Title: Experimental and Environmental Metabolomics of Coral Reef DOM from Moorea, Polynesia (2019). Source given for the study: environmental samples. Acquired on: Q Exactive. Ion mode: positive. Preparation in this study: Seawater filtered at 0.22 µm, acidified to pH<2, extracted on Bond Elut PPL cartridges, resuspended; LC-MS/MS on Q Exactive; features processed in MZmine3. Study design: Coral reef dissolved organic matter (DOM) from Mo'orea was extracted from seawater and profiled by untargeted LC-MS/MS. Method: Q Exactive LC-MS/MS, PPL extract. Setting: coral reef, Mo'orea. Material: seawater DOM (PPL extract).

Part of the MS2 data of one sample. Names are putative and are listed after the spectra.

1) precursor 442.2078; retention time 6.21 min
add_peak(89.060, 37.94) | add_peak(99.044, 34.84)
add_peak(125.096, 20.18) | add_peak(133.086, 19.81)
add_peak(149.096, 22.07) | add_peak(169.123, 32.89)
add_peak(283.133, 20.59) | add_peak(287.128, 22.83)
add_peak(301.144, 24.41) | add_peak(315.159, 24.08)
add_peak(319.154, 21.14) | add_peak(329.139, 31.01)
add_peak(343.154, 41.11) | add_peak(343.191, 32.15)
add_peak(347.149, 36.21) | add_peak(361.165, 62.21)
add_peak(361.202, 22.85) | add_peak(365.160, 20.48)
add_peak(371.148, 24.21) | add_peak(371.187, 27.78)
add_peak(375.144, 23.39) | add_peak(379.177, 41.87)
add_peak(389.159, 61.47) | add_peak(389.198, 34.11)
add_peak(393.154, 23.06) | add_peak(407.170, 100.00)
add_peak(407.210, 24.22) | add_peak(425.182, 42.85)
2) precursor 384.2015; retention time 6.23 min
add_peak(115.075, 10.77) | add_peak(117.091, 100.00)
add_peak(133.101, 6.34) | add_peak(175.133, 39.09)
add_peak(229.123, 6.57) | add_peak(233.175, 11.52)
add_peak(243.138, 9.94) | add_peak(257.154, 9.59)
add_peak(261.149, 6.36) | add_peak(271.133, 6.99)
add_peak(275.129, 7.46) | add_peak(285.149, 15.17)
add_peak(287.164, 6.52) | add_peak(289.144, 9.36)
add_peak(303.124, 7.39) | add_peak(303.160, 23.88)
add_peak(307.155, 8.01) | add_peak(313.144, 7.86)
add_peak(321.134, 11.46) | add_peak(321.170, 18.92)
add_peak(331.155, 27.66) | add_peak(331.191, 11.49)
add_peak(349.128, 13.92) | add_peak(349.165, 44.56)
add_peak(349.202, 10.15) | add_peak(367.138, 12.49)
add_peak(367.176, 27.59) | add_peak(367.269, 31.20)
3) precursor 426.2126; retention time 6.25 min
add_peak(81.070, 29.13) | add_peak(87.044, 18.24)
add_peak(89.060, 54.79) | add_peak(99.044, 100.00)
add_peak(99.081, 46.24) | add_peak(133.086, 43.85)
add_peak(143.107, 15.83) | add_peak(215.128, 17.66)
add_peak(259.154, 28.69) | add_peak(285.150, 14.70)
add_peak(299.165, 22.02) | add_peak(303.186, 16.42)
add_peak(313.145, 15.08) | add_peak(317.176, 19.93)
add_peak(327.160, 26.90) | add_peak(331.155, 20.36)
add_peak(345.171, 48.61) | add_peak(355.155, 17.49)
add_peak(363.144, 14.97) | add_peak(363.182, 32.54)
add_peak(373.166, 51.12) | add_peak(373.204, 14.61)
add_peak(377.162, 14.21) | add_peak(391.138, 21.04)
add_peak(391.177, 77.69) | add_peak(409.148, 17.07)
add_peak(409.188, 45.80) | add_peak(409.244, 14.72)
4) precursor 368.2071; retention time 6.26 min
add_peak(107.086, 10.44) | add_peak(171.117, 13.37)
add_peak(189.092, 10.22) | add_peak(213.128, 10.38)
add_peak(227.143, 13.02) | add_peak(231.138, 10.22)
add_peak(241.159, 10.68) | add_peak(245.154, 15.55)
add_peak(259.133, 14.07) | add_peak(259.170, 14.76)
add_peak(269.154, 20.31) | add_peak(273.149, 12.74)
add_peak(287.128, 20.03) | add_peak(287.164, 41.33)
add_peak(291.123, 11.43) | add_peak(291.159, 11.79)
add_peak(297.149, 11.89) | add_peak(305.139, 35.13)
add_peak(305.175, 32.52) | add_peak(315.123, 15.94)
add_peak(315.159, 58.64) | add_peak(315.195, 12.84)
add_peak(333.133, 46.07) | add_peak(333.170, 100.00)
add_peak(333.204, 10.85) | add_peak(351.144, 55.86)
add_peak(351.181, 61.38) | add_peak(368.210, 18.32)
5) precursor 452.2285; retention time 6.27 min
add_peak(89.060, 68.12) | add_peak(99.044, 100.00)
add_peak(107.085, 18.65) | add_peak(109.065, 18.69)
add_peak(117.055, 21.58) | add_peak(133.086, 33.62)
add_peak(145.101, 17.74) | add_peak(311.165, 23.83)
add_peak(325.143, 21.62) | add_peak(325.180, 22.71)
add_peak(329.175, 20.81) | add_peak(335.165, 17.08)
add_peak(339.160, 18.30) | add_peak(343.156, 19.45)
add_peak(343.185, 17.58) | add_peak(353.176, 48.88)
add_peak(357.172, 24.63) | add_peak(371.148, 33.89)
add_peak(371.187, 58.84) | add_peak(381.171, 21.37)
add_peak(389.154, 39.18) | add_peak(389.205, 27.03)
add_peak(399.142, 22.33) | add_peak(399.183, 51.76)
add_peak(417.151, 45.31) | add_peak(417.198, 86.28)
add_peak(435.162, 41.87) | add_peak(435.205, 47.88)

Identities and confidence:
1 (442.2078): Likely formula C21H28O9 ([M+NH4]+, ion C21H32NO9+).
Annotated peaks: 89.060 C4H9O2+ | 99.044 C5H7O2+ | 125.096 C8H13O+ | 133.086 C6H13O3+ | 149.096 C10H13O+ | 169.123 C10H17O2+ | 283.133 C18H19O3+ (loss of C3H13NO6) | 301.144 C18H21O4+ (loss of C3H11NO5) | 315.159 C19H23O4+ (loss of C2H9NO5) | 319.154 C18H23O5+ (loss of C3H9NO4) | 329.139 C19H21O5+ (loss of C2H11NO4) | 343.154 C20H23O5+ (loss of CH9NO4) | 347.149 C19H23O6+ (loss of C2H9NO3) | 361.165 C20H25O6+ (loss of CH7NO3) | 365.160 C19H25O7+ (loss of C2H7NO2) | 371.148 C21H23O6+ (loss of H9NO3) | 375.144 C20H23O7+ (loss of CH9NO2) | 389.159 C21H25O7+ (loss of 2 H2O + NH3) | 393.154 C20H25O8+ (loss of CH7NO) | 407.170 C21H27O8+ (loss of H2O + NH3)
2 (384.2015): Likely formula C19H26O7 ([M+NH4]+, ion C19H30NO7+). Estimated probability 0.98.
Annotated peaks: 115.075 C6H11O2+ | 117.091 C6H13O2+ | 133.101 C10H13+ | 175.133 C9H19O3+ | 233.175 C12H25O4+ (loss of C7H5NO3) | 243.138 C16H19O2+ (loss of C3H11NO5) | 257.154 C17H21O2+ (loss of C2H9NO5) | 261.149 C16H21O3+ (loss of C3H9NO4) | 271.133 C17H19O3+ (loss of C2H11NO4) | 275.129 C16H19O4+ (loss of C3H11NO3) | 285.149 C18H21O3+ (loss of CH9NO4) | 287.164 C18H23O3+ (loss of CH7NO4) | 289.144 C17H21O4+ (loss of C2H9NO3) | 303.124 C17H19O5+ (loss of C2H11NO2) | 303.160 C18H23O4+ (loss of CH7NO3) | 307.155 C17H23O5+ (loss of C2H7NO2) | 313.144 C19H21O4+ (loss of H9NO3) | 321.134 C17H21O6+ (loss of C2H9NO) | 321.170 C18H25O5+ (loss of CH5NO2) | 331.155 C19H23O5+ (loss of 2 H2O + NH3) | 349.165 C19H25O6+ (loss of H2O + NH3) | 367.176 C19H27O7+ (loss of NH3)
3 (426.2126): Likely formula C21H28O8 ([M+NH4]+, ion C21H32NO8+).
Annotated peaks: 81.070 C6H9+ | 87.044 C4H7O2+ | 89.060 C4H9O2+ | 99.044 C5H7O2+ | 99.081 C6H11O+ | 133.086 C6H13O3+ | 143.107 C8H15O2+ | 215.128 C11H19O4+ | 259.154 C13H23O5+ (loss of C8H9NO3) | 285.150 C18H21O3+ (loss of C3H11NO5) | 299.165 C19H23O3+ (loss of C2H9NO5) | 327.160 C20H23O4+ (loss of CH9NO4) | 331.155 C19H23O5+ (loss of C2H9NO3) | 355.155 C21H23O5+ (loss of H9NO3) | 363.144 C19H23O7+ (loss of C2H9NO) | 373.166 C21H25O6+ (loss of 2 H2O + NH3)
4 (368.2071): Likely formula C19H26O6 ([M+NH4]+, ion C19H30NO6+). Estimated probability 1.00.
Annotated peaks: 107.086 C8H11+ | 171.117 C13H15+ (loss of C6H15NO6) | 189.092 C12H13O2+ (loss of C7H17NO4) | 227.143 C16H19O+ (loss of C3H11NO5) | 231.138 C15H19O2+ (loss of C4H11NO4) | 241.159 C17H21O+ (loss of C2H9NO5) | 245.154 C16H21O2+ (loss of C3H9NO4) | 259.133 C16H19O3+ (loss of C3H11NO3) | 259.170 C17H23O2+ (loss of C2H7NO4) | 269.154 C18H21O2+ (loss of CH9NO4) | 273.149 C17H21O3+ (loss of C2H9NO3) | 287.128 C17H19O4+ (loss of C2H11NO2) | 287.164 C18H23O3+ (loss of CH7NO3) | 291.123 C16H19O5+ (loss of C3H11NO) | 291.159 C17H23O4+ (loss of C2H7NO2) | 297.149 C19H21O3+ (loss of H9NO3) | 305.139 C17H21O5+ (loss of C2H9NO) | 305.175 C18H25O4+ (loss of CH5NO2) | 315.159 C19H23O4+ (loss of 2 H2O + NH3) | 333.170 C19H25O5+ (loss of H2O + NH3) | 351.181 C19H27O6+ (loss of NH3) | 368.210 C19H30NO6+ precursor
5 (452.2285): Composition C23H34NO8+; not identified further.
Annotated peaks: 89.060 C4H9O2+ | 99.044 C5H7O2+ | 107.085 C8H11+ | 109.065 C7H9O+ | 117.055 C5H9O3+ | 133.086 C6H13O3+ | 145.101 C11H13+ | 311.165 C20H23O3+ (loss of C3H11NO5) | 325.143 C20H21O4+ (loss of C3H13NO4) | 325.180 C21H25O3+ (loss of C2H9NO5) | 329.175 C20H25O4+ (loss of C3H9NO4) | 335.165 C22H23O3+ (loss of CH11NO5) | 339.160 C21H23O4+ (loss of C2H11NO4) | 353.176 C22H25O4+ (loss of CH9NO4) | 371.187 C22H27O5+ (loss of CH7NO3) | 381.171 C23H25O5+ (loss of H9NO3) | 389.205 C18H31NO8+•
